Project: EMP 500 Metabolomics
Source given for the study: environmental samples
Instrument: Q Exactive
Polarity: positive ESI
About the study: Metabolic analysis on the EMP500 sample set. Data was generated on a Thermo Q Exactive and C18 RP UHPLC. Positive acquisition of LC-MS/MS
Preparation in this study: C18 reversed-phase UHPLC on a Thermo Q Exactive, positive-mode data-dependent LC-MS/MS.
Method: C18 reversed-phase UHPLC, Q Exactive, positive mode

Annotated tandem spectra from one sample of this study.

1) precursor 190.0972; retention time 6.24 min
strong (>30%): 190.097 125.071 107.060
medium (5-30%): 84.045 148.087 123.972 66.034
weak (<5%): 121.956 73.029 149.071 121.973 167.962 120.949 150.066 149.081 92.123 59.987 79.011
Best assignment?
Composition C10H12N3O+; not identified further.
Peak formulas, by exact mass: 190.097: C10H12N3O+ precursor; 150.066: C7H8N3O+ (loss of C3H4); 149.071: C8H9N2O+ (loss of C2H3N); 148.087: C8H10N3+ (loss of C2H2O); 125.071: C6H9N2O+ (loss of C4H3N); 107.060: C6H7N2+ (loss of C4H5NO); 84.045: C4H6NO+; 66.034: C4H4N+

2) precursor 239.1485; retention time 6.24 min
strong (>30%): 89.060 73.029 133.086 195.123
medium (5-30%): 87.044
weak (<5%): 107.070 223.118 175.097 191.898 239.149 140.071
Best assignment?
Composition C10H23O6+; not identified further. Likely class: Organooxygen compounds.
Peak formulas, by exact mass: 239.149: C10H23O6+ precursor; 195.123: C8H19O5+ (loss of C2H4O); 133.086: C6H13O3+; 89.060: C4H9O2+; 87.044: C4H7O2+; 73.029: C3H5O2+

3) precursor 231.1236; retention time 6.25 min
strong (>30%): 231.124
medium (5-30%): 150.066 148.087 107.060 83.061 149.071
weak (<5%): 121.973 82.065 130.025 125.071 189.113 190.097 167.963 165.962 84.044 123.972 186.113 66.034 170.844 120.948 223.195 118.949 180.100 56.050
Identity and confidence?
Likely formula C12H14N4O ([M+H]+, ion C12H15N4O+).
Candidates for C12H14N4O [M+H]+, with the chance of each: Cc1cc(-n2c(C)nc(C)cc2=O)nc(C)n1 (in silico), p=6%; Cc1cc(N2N=C(C3CC3)CC2=O)nc(C)n1, p=4%; not listed, p=90%
Peak formulas, by exact mass: 231.124: C12H15N4O+ precursor; 190.097: C10H12N3O+ (loss of C2H3N); 189.113: C10H13N4+ (loss of C2H2O); 150.066: C7H8N3O+ (loss of C5H7N); 149.071: C8H9N2O+ (loss of C4H6N2); 148.087: C8H10N3+ (loss of C4H5NO); 125.071: C6H9N2O+; 107.060: C6H7N2+; 84.044: C4H6NO+; 83.061: C4H7N2+; 82.065: C5H8N+; 66.034: C4H4N+

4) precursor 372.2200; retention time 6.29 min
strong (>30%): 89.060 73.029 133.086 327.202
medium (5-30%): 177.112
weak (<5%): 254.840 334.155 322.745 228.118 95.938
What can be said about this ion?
Likely formula C15H30O9 ([M+NH4]+, ion C15H34NO9+). Likely class: Carboxylic acids and derivatives.
Candidates for C15H30O9 [M+NH4]+, with the chance of each: O=COCCOCCOCCOCCOCCOCCOCCO (in silico), p=22%; O=C(O)CCOCCOCCOCCOCCOCCOCCO, p=5%; not listed, p=73%
Peak formulas, by exact mass: 327.202: C14H31O8+ (loss of CH3NO); 177.112: C8H17O4+; 133.086: C6H13O3+; 89.060: C4H9O2+; 73.029: C3H5O2+

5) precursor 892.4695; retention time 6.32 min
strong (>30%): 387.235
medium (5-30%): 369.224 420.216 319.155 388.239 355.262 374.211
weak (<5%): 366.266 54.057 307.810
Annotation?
No annotation.

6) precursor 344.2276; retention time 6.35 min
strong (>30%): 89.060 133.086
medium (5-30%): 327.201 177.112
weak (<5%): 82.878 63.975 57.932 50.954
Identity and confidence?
[M+NH4]+ of C14H30O8: heptaethylene glycol, OCCOCCOCCOCCOCCOCCOCCO. Likely class: Organooxygen compounds.
Candidates for C14H30O8 [M+NH4]+, with the chance of each: heptaethylene glycol, OCCOCCOCCOCCOCCOCCOCCO, p=95%; not listed, p=5%
Peak formulas, by exact mass: 327.201: C14H31O8+ (loss of NH3); 177.112: C8H17O4+ from *CCOCCOCCOCCO; 133.086: C6H13O3+ from *CCOCCOCCO; 89.060: C4H9O2+ from *CCOCCO

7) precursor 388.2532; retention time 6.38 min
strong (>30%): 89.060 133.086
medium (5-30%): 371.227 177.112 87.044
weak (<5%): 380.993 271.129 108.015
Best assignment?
[M+NH4]+ of C16H34O9: Octaethylene glycol, OCCOCCOCCOCCOCCOCCOCCOCCO. Likely class: Organooxygen compounds.
Candidates for C16H34O9 [M+NH4]+, with the chance of each: Octaethylene glycol, OCCOCCOCCOCCOCCOCCOCCOCCO, p=90%; not listed, p=10%
Peak formulas, by exact mass: 371.227: C16H35O9+ (loss of NH3); 177.112: C8H17O4+ from *CCOCCOCCOCCO; 133.086: C6H13O3+ from *CCOCCOCCO; 89.060: C4H9O2+ from *CCOCCO; 87.044: C4H7O2+

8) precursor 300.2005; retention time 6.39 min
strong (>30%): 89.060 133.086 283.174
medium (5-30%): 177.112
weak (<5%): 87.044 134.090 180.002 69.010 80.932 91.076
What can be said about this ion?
[M+NH4]+ of C12H26O7: Hexaethylene glycol, OCCOCCOCCOCCOCCOCCO. Likely class: Organooxygen compounds.
Candidates for C12H26O7 [M+NH4]+, with the chance of each: Hexaethylene glycol, OCCOCCOCCOCCOCCOCCO, p=94%; not listed, p=6%
Peak formulas, by exact mass: 283.174: C12H27O7+ (loss of NH3); 133.086: C6H13O3+ from *CCOCCOCCO; 89.060: C4H9O2+ from *CCOCCO; 87.044: C4H7O2+
